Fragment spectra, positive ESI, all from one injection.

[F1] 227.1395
Very strong, 50-100% at m/z 86.0970 [C5H12N+ loss of C6H7NO3],227.1389 [C11H19N2O3+ precursor].
Medium, 5-20% at m/z 86.0606 [C4H8NO+ loss of C7H11NO2],98.0605 [C5H8NO+ loss of C6H11NO2],114.0553 [C5H8NO2+ loss of C6H11NO],114.0916 [C6H12NO+ loss of C5H7NO2],116.0709 [C5H10NO2+ loss of C6H9NO],153.1386 [C9H17N2+ loss of C2H2O3],154.1227 [C9H16NO+ loss of C2H3NO2],181.1336 [C10H17N2O+ loss of CH2O2],199.1441 [C10H19N2O2+ loss of CO].
Weak, 0-5% at m/z 84.0814 [C5H10N+ loss of C6H9NO3],182.1178 [C10H16NO2+ loss of CH3NO],182.1538,209.1287 [C11H17N2O2+ loss of H2O].
ID: Likely formula C11H18N2O3 ([M+H]+, ion C11H19N2O3+). Confidence 0.84. Eluted at 204 s.
Ranked candidates for C11H18N2O3 [M+H]+: cyclo(L-Leu-L-4-Hyp), CC(C)CC1NC(=O)C2CC(O)CN2C1=O (0.15); CC(C)CC1NC(=O)C2C(O)CCN2C1=O (0.11); CCC(C)C1NC(=O)C2CC(O)CN2C1=O (0.06); CCC(C)C1NC(=O)C2C(O)CCN2C1=O (0.04); CC(C)CC1N=C(O)C2CCC(O)N2C1=O (0.03); something else (0.61)

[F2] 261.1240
Very strong, 50-100% at m/z 120.0811 [C8H10N+ loss of C6H7NO3],261.1235 [C14H17N2O3+ precursor].
Strong, 20-50% at m/z 86.0607 [C4H8NO+ loss of C10H9NO2],215.1181 [C13H15N2O+ loss of CH2O2].
Medium, 5-20% at m/z 86.0970 [C5H12N+ loss of C9H5NO3],114.0554 [C5H8NO2+ loss of C9H9NO],136.0758 [C8H10NO+ loss of C6H7NO2],187.1231 [C12H15N2+ loss of C2H2O3],192.1132,233.1288 [C13H17N2O2+ loss of CO],243.1129 [C14H15N2O2+ loss of H2O].
Weak, 0-5% at m/z 170.0695.
ID: Composition C14H17N2O3+; not identified further. Confidence 1.00. Eluted at 205 s.

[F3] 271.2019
Very strong, 50-100% at m/z 158.1176 [C8H16NO2+ loss of C6H11NO].
Strong, 20-50% at m/z 86.0970 [C5H12N+ loss of C9H15NO3],112.1124 [C7H14N+ loss of C7H13NO3].
Medium, 5-20% at m/z 102.0554 [C4H8NO2+ loss of C10H19NO],112.0761 [C6H10NO+ loss of C8H17NO2],116.0709 [C5H10NO2+ loss of C9H17NO],126.0915 [C7H12NO+ loss of C7H15NO2],140.0706 [C7H10NO2+ loss of C7H17NO],154.0863 [C8H12NO2+ loss of C6H15NO],172.1332 [C9H18NO2+ loss of C5H9NO],271.2017 [C14H27N2O3+ precursor].
Weak, 0-5% at m/z 130.1228 [C7H16NO+ loss of C7H11NO2].
ID: Likely formula C14H26N2O3 ([M+H]+, ion C14H27N2O3+). Likely class: Carboxylic acids and derivatives. Confidence 0.94. Eluted at 207 s.
Ranked candidates for C14H26N2O3 [M+H]+: CC(C)CC(NC(C)C(=O)NC1CCCC1)C(=O)O (0.45); CC(C)CC(NC(C)C(=O)N1CCCCC1)C(=O)O (0.19); something else (0.36)

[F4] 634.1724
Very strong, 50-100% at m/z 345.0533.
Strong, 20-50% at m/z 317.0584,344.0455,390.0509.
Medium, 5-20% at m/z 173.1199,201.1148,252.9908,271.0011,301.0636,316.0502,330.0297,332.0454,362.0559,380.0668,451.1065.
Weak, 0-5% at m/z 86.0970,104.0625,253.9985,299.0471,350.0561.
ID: Unassigned. Eluted at 209 s.

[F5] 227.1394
Very strong, 50-100% at m/z 86.0970 [C5H12N+ loss of C6H7NO3],227.1391 [C11H19N2O3+ precursor].
Medium, 5-20% at m/z 86.0607 [C4H8NO+ loss of C7H11NO2],114.0553 [C5H8NO2+ loss of C6H11NO],114.0916 [C6H12NO+ loss of C5H7NO2],153.1387 [C9H17N2+ loss of C2H2O3],181.1336 [C10H17N2O+ loss of CH2O2],182.1540.
Weak, 0-5% at m/z 154.1227 [C9H16NO+ loss of C2H3NO2],199.1442 [C10H19N2O2+ loss of CO],209.1287 [C11H17N2O2+ loss of H2O].
ID: Likely formula C11H18N2O3 ([M+H]+, ion C11H19N2O3+). Confidence 0.96. Eluted at 210 s.
Ranked candidates for C11H18N2O3 [M+H]+: CC(C)CC1NC(=O)C2C(O)CCN2C1=O (0.27); cyclo(L-Leu-L-4-Hyp), CC(C)CC1NC(=O)C2CC(O)CN2C1=O (0.12); cyclo(2-Hydroxy-Pro-Leu), CC(C)CC1NC(=O)C2(O)CCCN2C1=O (0.09); CCC(C)C1NC(=O)C2C(O)CCN2C1=O (0.06); CC(C)CC1N=C(O)C2CCC(O)N2C1=O (0.06); something else (0.40)

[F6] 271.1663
Very strong, 50-100% at m/z 140.0707 [C7H10NO2+ loss of C6H13NO2],154.0864 [C8H12NO2+ loss of C5H11NO2].
Strong, 20-50% at m/z 112.0761 [C6H10NO+ loss of C7H13NO3],158.1177 [C8H16NO2+ loss of C5H7NO2].
Medium, 5-20% at m/z 86.0970 [C5H12N+ loss of C8H11NO4],112.1124 [C7H14N+ loss of C6H9NO4],116.0709 [C5H10NO2+ loss of C8H13NO2],126.0916 [C7H12NO+ loss of C6H11NO3],199.0584,217.0691,235.0795,271.1646 [C13H23N2O4+ precursor].
ID: Likely formula C13H22N2O4 ([M+H]+, ion C13H23N2O4+). Confidence 0.94. Eluted at 211 s.

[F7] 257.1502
Very strong, 50-100% at m/z 98.0605 [C5H8NO+ loss of C7H13NO3],126.0551 [C6H8NO2+ loss of C6H13NO2].
Strong, 20-50% at m/z 211.1441 [C11H19N2O2+ loss of CH2O2].
ID: Likely formula C12H20N2O4 ([M+H]+, ion C12H21N2O4+). Confidence 0.91. Eluted at 213 s.
Ranked candidates for C12H20N2O4 [M+H]+: CCC(C)C(NC(=O)CN1CCCC1=O)C(=O)O (0.16); CCC(C)C(NC(=O)C1CCCN1C=O)C(=O)O (in silico) (0.12); something else (0.72)

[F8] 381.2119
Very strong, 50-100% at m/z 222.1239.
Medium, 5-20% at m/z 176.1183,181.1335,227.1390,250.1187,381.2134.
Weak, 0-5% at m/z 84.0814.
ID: Unknown. Eluted at 214 s.

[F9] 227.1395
Very strong, 50-100% at m/z 86.0970 [C5H12N+ loss of C6H7NO3],227.1390 [C11H19N2O3+ precursor].
Strong, 20-50% at m/z 210.1125 [C11H16NO3+ loss of NH3].
Medium, 5-20% at m/z 84.0814 [C5H10N+ loss of C6H9NO3],86.0606 [C4H8NO+ loss of C7H11NO2],114.0553 [C5H8NO2+ loss of C6H11NO],114.0916 [C6H12NO+ loss of C5H7NO2],153.1386 [C9H17N2+ loss of C2H2O3],154.1227 [C9H16NO+ loss of C2H3NO2],181.1335 [C10H17N2O+ loss of CH2O2],182.1177 [C10H16NO2+ loss of CH3NO],182.1536,199.1442 [C10H19N2O2+ loss of CO].
Weak, 0-5% at m/z 140.0706 [C7H10NO2+ loss of C4H9NO],154.1589,209.1287 [C11H17N2O2+ loss of H2O].
ID: Likely formula C11H18N2O3 ([M+H]+, ion C11H19N2O3+). Confidence 0.84. Eluted at 216 s.
Ranked candidates for C11H18N2O3 [M+H]+: cyclo(L-Leu-L-4-Hyp), CC(C)CC1NC(=O)C2CC(O)CN2C1=O (0.15); CC(C)CC1NC(=O)C2C(O)CCN2C1=O (0.11); CCC(C)C1NC(=O)C2CC(O)CN2C1=O (0.06); CCC(C)C1NC(=O)C2C(O)CCN2C1=O (0.04); CC(C)CC1N=C(O)C2CCC(O)N2C1=O (0.03); something else (0.61)

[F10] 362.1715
Very strong, 50-100% at m/z 345.1446 [C18H21N2O5+ loss of NH3].
Strong, 20-50% at m/z 124.0759 [C7H10NO+],152.0707 [C8H10NO2+].
Medium, 5-20% at m/z 170.0812 [C8H12NO3+ loss of C10H12N2O2],180.0656 [C9H10NO3+ loss of C9H14N2O2],197.0922 [C9H13N2O3+ loss of C9H11NO2],198.0762 [C9H12NO4+ loss of C9H12N2O],263.1390 [C14H19N2O3+ loss of C4H5NO2].
Weak, 0-5% at m/z 120.0810 [C8H10N+],299.1389 [C17H19N2O3+ loss of CH5NO2].
ID: Composition C18H24N3O5+; not identified further. Confidence 0.99. Eluted at 221 s.

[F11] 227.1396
Very strong, 50-100% at m/z 86.0970 [C5H12N+ loss of C6H7NO3],227.1392 [C11H19N2O3+ precursor].
Medium, 5-20% at m/z 86.0607 [C4H8NO+ loss of C7H11NO2],114.0553 [C5H8NO2+ loss of C6H11NO],114.0917 [C6H12NO+ loss of C5H7NO2],153.1387 [C9H17N2+ loss of C2H2O3],181.1336 [C10H17N2O+ loss of CH2O2],182.1539,199.1442 [C10H19N2O2+ loss of CO].
Weak, 0-5% at m/z 154.1227 [C9H16NO+ loss of C2H3NO2],209.1287 [C11H17N2O2+ loss of H2O].
ID: Likely formula C11H18N2O3 ([M+H]+, ion C11H19N2O3+). Confidence 0.96. Eluted at 221 s.
Ranked candidates for C11H18N2O3 [M+H]+: CC(C)CC1NC(=O)C2C(O)CCN2C1=O (0.27); cyclo(L-Leu-L-4-Hyp), CC(C)CC1NC(=O)C2CC(O)CN2C1=O (0.12); cyclo(2-Hydroxy-Pro-Leu), CC(C)CC1NC(=O)C2(O)CCCN2C1=O (0.09); CCC(C)C1NC(=O)C2C(O)CCN2C1=O (0.06); CC(C)CC1N=C(O)C2CCC(O)N2C1=O (0.06); something else (0.40)

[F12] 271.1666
Very strong, 50-100% at m/z 112.0761 [C6H10NO+ loss of C7H13NO3],140.0708 [C7H10NO2+ loss of C6H13NO2].
Medium, 5-20% at m/z 86.0971 [C5H12N+ loss of C8H11NO4],112.1124 [C7H14N+ loss of C6H9NO4],116.0710 [C5H10NO2+ loss of C8H13NO2],154.0865 [C8H12NO2+ loss of C5H11NO2],158.1177 [C8H16NO2+ loss of C5H7NO2],225.1601 [C12H21N2O2+ loss of CH2O2].
Weak, 0-5% at m/z 172.1335 [C9H18NO2+ loss of C4H5NO2].
ID: Likely formula C13H22N2O4 ([M+H]+, ion C13H23N2O4+). Confidence 0.99. Eluted at 223 s.

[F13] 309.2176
Very strong, 50-100% at m/z 220.1697 [C14H22NO+ loss of C3H7NO2],263.2119 [C16H27N2O+ loss of CH2O2],266.1751 [C15H24NO3+ loss of C2H5N],309.2172 [C17H29N2O3+ precursor].
Strong, 20-50% at m/z 150.1278 [C10H16N+ loss of C7H13NO3].
Medium, 5-20% at m/z 164.1071 [C10H14NO+ loss of C7H15NO2],178.1227 [C11H16NO+ loss of C6H13NO2],210.1125 [C11H16NO3+ loss of C6H13N].
Weak, 0-5% at m/z 154.0499 [C7H8NO3+ loss of C10H21N],291.2068 [C17H27N2O2+ loss of H2O].
ID: Likely formula C17H28N2O3 ([M+H]+, ion C17H29N2O3+). Confidence 0.81. Eluted at 224 s.

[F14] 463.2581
Very strong, 50-100% at m/z 207.1131 [C11H15N2O2+],235.1079 [C12H15N2O3+].
Strong, 20-50% at m/z 86.0971 [C5H12N+],116.0710 [C5H10NO2+].
Medium, 5-20% at m/z 120.0811 [C8H10N+],162.0914 [C10H12NO+],229.1548 [C11H21N2O3+],348.1923 [C18H26N3O4+ loss of C5H9NO2],463.2525 [C23H35N4O6+ precursor].
ID: Likely formula C23H34N4O6 ([M+H]+, ion C23H35N4O6+). Confidence 1.00. Eluted at 226 s.
Ranked candidates for C23H34N4O6 [M+H]+: CCC(C)C(NC(=O)C(Cc1ccccc1)NC(=O)C(N)CO)C(=O)N1CCCC1C(=O)O (in silico) (0.07); CC(C)CC(NC(=O)C(Cc1ccccc1)NC(=O)C(N)CO)C(=O)N1CCCC1C(=O)O (in silico) (0.07); something else (0.86)

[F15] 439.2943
Very strong, 50-100% at m/z 227.1755 [C12H23N2O2+],229.1548 [C11H21N2O3+],326.2076 [C16H28N3O4+ loss of C6H11NO],439.2910 [C22H39N4O5+ precursor].
Strong, 20-50% at m/z 84.0814 [C5H10N+],86.0970 [C5H12N+],181.1337 [C10H17N2O+],183.1494 [C10H19N2O+],209.1286 [C11H17N2O2+],211.1442 [C11H19N2O2+],213.1598 [C11H21N2O2+],280.2020 [C15H26N3O2+ loss of C7H13NO3],308.1967 [C16H26N3O3+ loss of C6H13NO2].
Medium, 5-20% at m/z 82.0658 [C5H8N+],98.0606 [C5H8NO+],126.0552 [C6H8NO2+],182.1540 [C11H20NO+],195.1129 [C10H15N2O2+],227.1423,235.1802 [C14H23N2O+],290.1859 [C16H24N3O2+ loss of C6H15NO3],421.2836.
ID: Likely formula C22H38N4O5 ([M+H]+, ion C22H39N4O5+). Confidence 0.93. Eluted at 226 s.

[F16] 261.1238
Very strong, 50-100% at m/z 120.0811 [C8H10N+ loss of C6H7NO3],261.1236 [C14H17N2O3+ precursor].
Strong, 20-50% at m/z 134.0602 [C8H8NO+ loss of C6H9NO2],190.1228 [C12H16NO+ loss of C2HNO2],215.1181 [C13H15N2O+ loss of CH2O2],233.1287 [C13H17N2O2+ loss of CO].
Medium, 5-20% at m/z 86.0606 [C4H8NO+ loss of C10H9NO2],86.0970 [C5H12N+ loss of C9H5NO3],107.0495 [C7H7O+ loss of C7H10N2O2],114.0553 [C5H8NO2+ loss of C9H9NO],136.0759 [C8H10NO+ loss of C6H7NO2],139.0867 [C7H11N2O+ loss of C7H6O2],187.1231 [C12H15N2+ loss of C2H2O3],188.1072 [C12H14NO+ loss of C2H3NO2],197.1286,205.1337 [C12H17N2O+ loss of C2O2],243.1130 [C14H15N2O2+ loss of H2O].
Weak, 0-5% at m/z 91.0548 [C7H7+ loss of C7H10N2O3],188.1435,216.1380,233.1625.
ID: Composition C14H17N2O3+; not identified further. Confidence 1.00. Eluted at 227 s.

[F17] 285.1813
Very strong, 50-100% at m/z 126.0916 [C7H12NO+ loss of C7H13NO3],126.1279 [C8H16N+ loss of C6H9NO4],154.0864 [C8H12NO2+ loss of C6H13NO2].
Strong, 20-50% at m/z 168.1020 [C9H14NO2+ loss of C5H11NO2],172.1333 [C9H18NO2+ loss of C5H7NO2],239.2120,285.1803 [C14H25N2O4+ precursor].
Medium, 5-20% at m/z 86.0970 [C5H12N+ loss of C9H13NO4],98.0969 [C6H12N+ loss of C8H13NO4],116.0710 [C5H10NO2+ loss of C9H15NO2],140.1071 [C8H14NO+ loss of C6H11NO3],154.1591 [C10H20N+ loss of C4H5NO4],183.1494 [C10H19N2O+ loss of C4H6O3],196.1333 [C11H18NO2+ loss of C3H7NO2],200.1645 [C11H22NO2+ loss of C3H3NO2],239.1393 [C12H19N2O3+ loss of C2H6O],239.1755 [C13H23N2O2+ loss of CH2O2].
Weak, 0-5% at m/z 144.1020 [C7H14NO2+ loss of C7H11NO2].
ID: Composition C14H25N2O4+; not identified further. Confidence 0.99. Eluted at 228 s.

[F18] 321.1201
Very strong, 50-100% at m/z 231.1242 [C12H15N4O+ loss of C2H2O4],277.1297 [C13H17N4O3+ loss of CO2].
Strong, 20-50% at m/z 175.0616 [C8H7N4O+ loss of C6H10O4].
Medium, 5-20% at m/z 136.0507 [C6H6N3O+ loss of C8H11NO4],164.0455 [C7H6N3O2+ loss of C7H11NO3],207.0515 [C8H7N4O3+ loss of C6H10O2],208.0354 [C8H6N3O4+ loss of C6H11NO],275.1140 [C13H15N4O3+ loss of CH2O2],303.1074,321.1165 [C14H17N4O5+ precursor].
Weak, 0-5% at m/z 180.0405 [C7H6N3O3+ loss of C7H11NO2].
ID: Likely formula C14H16N4O5 ([M+H]+, ion C14H17N4O5+). Confidence 0.99. Eluted at 229 s.

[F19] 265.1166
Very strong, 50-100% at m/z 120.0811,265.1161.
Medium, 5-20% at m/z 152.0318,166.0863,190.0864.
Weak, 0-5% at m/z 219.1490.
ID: Not annotated. Eluted at 231 s.

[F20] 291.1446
Very strong, 50-100% at m/z 98.0605 [C5H8NO+ loss of C9H11N3O2],178.0611 [C8H8N3O2+ loss of C6H11NO],245.1403 [C13H17N4O+ loss of CH2O2],291.1451 [C14H19N4O3+ precursor].
Strong, 20-50% at m/z 126.0551 [C6H8NO2+ loss of C8H11N3O],150.0663 [C7H8N3O+ loss of C7H11NO2].
Medium, 5-20% at m/z 177.0771 [C8H9N4O+ loss of C6H10O2],227.1293 [C13H15N4+ loss of CH2O2 + H2O].
ID: Likely formula C14H18N4O3 ([M+H]+, ion C14H19N4O3+). Likely class: Carboxylic acids and derivatives. Confidence 0.98. Eluted at 232 s.

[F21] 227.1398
Very strong, 50-100% at m/z 86.0970 [C5H12N+ loss of C6H7NO3],227.1393 [C11H19N2O3+ precursor].
Medium, 5-20% at m/z 86.0606 [C4H8NO+ loss of C7H11NO2],114.0552 [C5H8NO2+ loss of C6H11NO],114.0916 [C6H12NO+ loss of C5H7NO2],153.1386 [C9H17N2+ loss of C2H2O3],154.1590,181.1335 [C10H17N2O+ loss of CH2O2],182.1539,199.1805.
ID: Composition C11H19N2O3+; not identified further. Likely class: Carboxylic acids and derivatives. Confidence 1.00. Eluted at 232 s.

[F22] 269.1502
Very strong, 50-100% at m/z 86.0970 [C5H12N+ loss of C8H9NO4],152.1071 [C9H14NO+ loss of C4H7NO3],166.1227 [C10H16NO+ loss of C3H5NO3],269.1498 [C13H21N2O4+ precursor].
Strong, 20-50% at m/z 98.0606 [C5H8NO+ loss of C8H13NO3],110.0604 [C6H8NO+ loss of C7H13NO3],128.0708 [C6H10NO2+ loss of C7H11NO2],156.0656 [C7H10NO3+ loss of C6H11NO].
Medium, 5-20% at m/z 84.0451 [C4H6NO+ loss of C9H15NO3],90.0555 [C3H8NO2+ loss of C10H13NO2],96.0449 [C5H6NO+ loss of C8H15NO3],138.0551 [C7H8NO2+ loss of C6H13NO2],154.1227 [C9H16NO+ loss of C4H5NO3],180.1020 [C10H14NO2+ loss of C3H7NO2],181.1335 [C10H17N2O+ loss of C3H4O3],194.1177 [C11H16NO2+ loss of C2H5NO2],207.1493 [C12H19N2O+ loss of CH2O3],223.1437 [C12H19N2O2+ loss of CH2O2],225.1237 [C11H17N2O3+ loss of C2H4O],228.1430,228.1784,251.1391 [C13H19N2O3+ loss of H2O].
ID: Level 4: C13H20N2O4 | [M+H]+. Eluted at 233 s.

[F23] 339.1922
Very strong, 50-100% at m/z 293.1863 [C16H25N2O3+ loss of CH2O2],339.1921 [C17H27N2O5+ precursor].
Strong, 20-50% at m/z 180.1018 [C10H14NO2+ loss of C7H13NO3],194.1177 [C11H16NO2+ loss of C6H11NO3],206.1542 [C13H20NO+ loss of C4H7NO4],252.1595 [C14H22NO3+ loss of C3H5NO2].
Medium, 5-20% at m/z 86.0971 [C5H12N+],162.0915 [C10H12NO+ loss of C7H15NO4],176.1071 [C11H14NO+ loss of C6H13NO4],178.1228 [C11H16NO+ loss of C6H11NO4],192.1384 [C12H18NO+ loss of C5H9NO4],208.0966 [C11H14NO3+ loss of C6H13NO2],222.1120 [C12H16NO3+ loss of C5H11NO2],247.1808 [C15H23N2O+ loss of C2H4O4],249.1962 [C15H25N2O+ loss of C2H2O4],265.1915 [C15H25N2O2+ loss of C2H2O3],321.1808 [C17H25N2O4+ loss of H2O].
Weak, 0-5% at m/z 136.0757 [C8H10NO+],148.1124 [C10H14N+ loss of C7H13NO5],164.1074 [C10H14NO+ loss of C7H13NO4],226.0286,311.1944.
ID: Likely formula C17H26N2O5 ([M+H]+, ion C17H27N2O5+). Confidence 0.90. Eluted at 233 s.

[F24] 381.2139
Very strong, 50-100% at m/z 110.0717 [C5H8N3+],222.1239 [C11H16N3O2+ loss of C7H13NO3].
Strong, 20-50% at m/z 155.0703 [C8H11O3+],250.1187 [C12H16N3O3+ loss of C6H13NO2],381.2137 [C18H29N4O5+ precursor].
Medium, 5-20% at m/z 86.0970 [C5H12N+],181.1334 [C10H17N2O+],227.1393 [C11H19N2O3+ loss of C7H10N2O2],268.1292 [C12H18N3O4+ loss of C6H11NO].
Weak, 0-5% at m/z 250.1551 [C13H20N3O2+ loss of C5H9NO3],317.1858.
ID: Likely formula C18H28N4O5 ([M+H]+, ion C18H29N4O5+). Confidence 0.95. Eluted at 236 s.

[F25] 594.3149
Very strong, 50-100% at m/z 120.0810 [C8H10N+],201.1234 [C9H17N2O3+],207.1128 [C11H15N2O2+],298.1396 [C13H20N3O5+].
Strong, 20-50% at m/z 86.0970 [C5H12N+],229.1182 [C10H17N2O4+],235.1077 [C12H15N2O3+],316.1503 [C13H22N3O6+].
Medium, 5-20% at m/z 183.1129 [C9H15N2O2+],211.1077 [C10H15N2O3+],279.1702 [C15H23N2O3+],280.1292 [C13H18N3O4+],366.2024 [C18H28N3O5+],400.1865 [C21H26N3O5+ loss of C7H18N2O4],417.2130,445.2081 [C22H29N4O6+ loss of C6H15NO3].
Weak, 0-5% at m/z 132.1020 [C6H14NO2+],162.0912 [C10H12NO+],189.1022 [C11H13N2O+],463.2180 [C22H31N4O7+ loss of C6H13NO2].
ID: Likely formula C28H43N5O9 ([M+H]+, ion C28H44N5O9+). Confidence 0.97. Eluted at 239 s.

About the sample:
Organism: Alteromonas
Acquired on: Q Exactive
Sample metadata: extract: PPL SPE, not acidified; genotype: wild type; medium: iron-supplemented medium; method: native ESI with post-column iron addition
Dataset: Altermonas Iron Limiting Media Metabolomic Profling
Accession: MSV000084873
